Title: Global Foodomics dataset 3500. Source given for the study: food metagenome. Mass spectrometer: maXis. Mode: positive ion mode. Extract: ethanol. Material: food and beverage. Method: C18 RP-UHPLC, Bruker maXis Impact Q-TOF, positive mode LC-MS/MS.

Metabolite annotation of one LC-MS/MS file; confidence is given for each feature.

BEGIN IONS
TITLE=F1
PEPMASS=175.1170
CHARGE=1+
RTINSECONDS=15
68.996 40 C3HO2+ loss of C3H14N4
70.064 999 C4H8N+ loss of C2H7N3O2
71.068 88
96.043 41 C5H6NO+ loss of CH9N3O
114.054 213 C5H8NO2+ loss of CH7N3
116.068 115
130.096 293 C5H12N3O+ loss of CH3NO
175.116 40 C6H15N4O2+ (precursor)
END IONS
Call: Ion formula C6H15N4O2+; adduct and structure open. Class: Carboxylic acids and derivatives. Estimated probability 1.00.

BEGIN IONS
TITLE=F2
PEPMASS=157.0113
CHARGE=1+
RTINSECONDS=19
68.996 999 C3HO2+ loss of C3H4O3
79.054 71
93.068 63
97.064 77
111.006 767 C5H3O3+ loss of CH2O2
112.011 106
113.009 40
139.003 135
END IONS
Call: Ion C6H5O5+, likely [M+H]+ of C6H4O5; structure open. Estimated probability 0.96.
Possible structures for C6H4O5 [M+H]+ (probability): 4-hydroxy-6-oxopyran-2-carboxylic acid, O=C(O)c1cc(O)cc(=O)o1: 9% | 2-hydroxy-6-oxopyran-4-carboxylic acid, O=C(O)c1cc(O)oc(=O)c1: 9% | 4-hydroxy-6-oxopyran-3-carboxylic acid, O=C(O)c1coc(=O)cc1O: 6% | something else: 76%

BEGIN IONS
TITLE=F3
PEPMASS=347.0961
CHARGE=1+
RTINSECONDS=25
139.037 999 C7H7O3+
140.041 76
167.032 353 C8H7O4+ loss of C6H12O6
185.043 114 C8H9O5+ loss of C6H10O5
END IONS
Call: Ion C14H19O10+, likely [M+H]+ of C14H18O10; structure open. Estimated probability 0.98.

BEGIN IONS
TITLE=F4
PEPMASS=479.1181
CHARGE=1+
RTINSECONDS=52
163.040 51
233.041 60 C12H9O5+
287.055 111 C15H11O6+ loss of C7H12O6
315.085 52 C17H15O6+ loss of C5H8O6
317.064 999 C16H13O7+ loss of C6H10O5
318.067 184
END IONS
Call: Ion formula C22H23O12+; adduct and structure open. Class: Flavonoids. Estimated probability 1.00.

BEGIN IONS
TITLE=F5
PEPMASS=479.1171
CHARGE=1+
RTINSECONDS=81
153.017 55 C7H5O4+
193.049 62
233.045 120
246.011 55
301.036 55 C8H13O12+ loss of C14H10
317.064 999 C16H13O7+ loss of C6H10O5
318.066 134
END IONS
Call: Ion formula C22H23O12+; adduct and structure open. Class: Flavonoids. Estimated probability 0.99.

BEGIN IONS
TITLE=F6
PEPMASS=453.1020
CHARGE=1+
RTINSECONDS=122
139.037 119 C7H7O3+
153.016 999 C7H5O4+
154.021 97
167.031 82 C8H7O4+
195.028 169 C9H7O5+
219.026 63 C11H7O5+
303.047 73 C15H11O7+ loss of C5H10O5
321.059 155 C15H13O8+ loss of C5H8O4
END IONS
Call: Ion C20H21O12+, likely [M+H]+ of C20H20O12; structure open. Estimated probability 0.98.
Possible structures for C20H20O12 [M+H]+ (probability): O=C1c2c(O)cc(O)cc2OC(c2cc(O)c(O)c(O)c2)C1OC1OC(CO)C(O)C1O (in silico): 10% | O=C1c2c(O)cc(O)cc2OC(c2cc(O)c(O)c(O)c2)C1OC1OCC(O)C(O)C1O: 9% | O=C1c2c(O)cc(OC3OCC(O)C(O)C3O)cc2OC(c2cc(O)c(O)c(O)c2)C1O (in silico): 7% | something else: 74%

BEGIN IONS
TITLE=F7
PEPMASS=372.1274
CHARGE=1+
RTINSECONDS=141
117.032 81 C8H5O+
135.042 153 C8H7O2+
145.027 110 C9H5O2+
163.037 999 C9H7O3+
164.041 76
218.995 71
237.006 56
255.016 42
273.026 58
END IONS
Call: Ion C16H22NO9+, likely [M+NH4]+ of C16H18O9; structure open. Class: Cinnamic acids and derivatives. Estimated probability 0.97.

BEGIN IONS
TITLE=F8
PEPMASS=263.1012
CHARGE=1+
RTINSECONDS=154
109.064 62 C7H9O+ loss of C6H6N2O3
123.079 86 C8H11O+ loss of C5H4N2O3
130.064 634 C9H8N+ loss of C4H7NO4
130.998 60
132.042 430 C8H6NO+ loss of C5H9NO3
132.079 105 C9H10N+ loss of C4H5NO4
135.083 73
145.029 60
157.073 999 C10H9N2+ loss of C3H6O4
158.059 665 C10H8NO+ loss of C3H7NO3
159.062 64
159.089 164 C10H11N2+ loss of C3H4O4
161.006 64
163.037 127 C9H7O3+ loss of C4H8N2O
164.042 73
175.085 309 C10H11N2O+ loss of C3H4O3
176.088 92
203.080 407 C11H11N2O2+ loss of C2H4O2
END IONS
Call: Ion C13H15N2O4+, likely [M+H]+ of C13H14N2O4; structure open. Estimated probability 0.95.
Possible structures for C13H14N2O4 [M+H]+ (probability): CC(=O)N1C(C(=O)O)CC2(O)c3ccccc3NC12: 33% | 2-acetamido-3-(2-oxo-1,3-dihydroindol-3-yl)propanoic acid, CC(=O)NC(CC1C(=O)Nc2ccccc21)C(=O)O: 3% | CC(=O)N1c2ccccc2C2(O)CC(C(=O)O)NC12 (in silico): 3% | something else: 61%
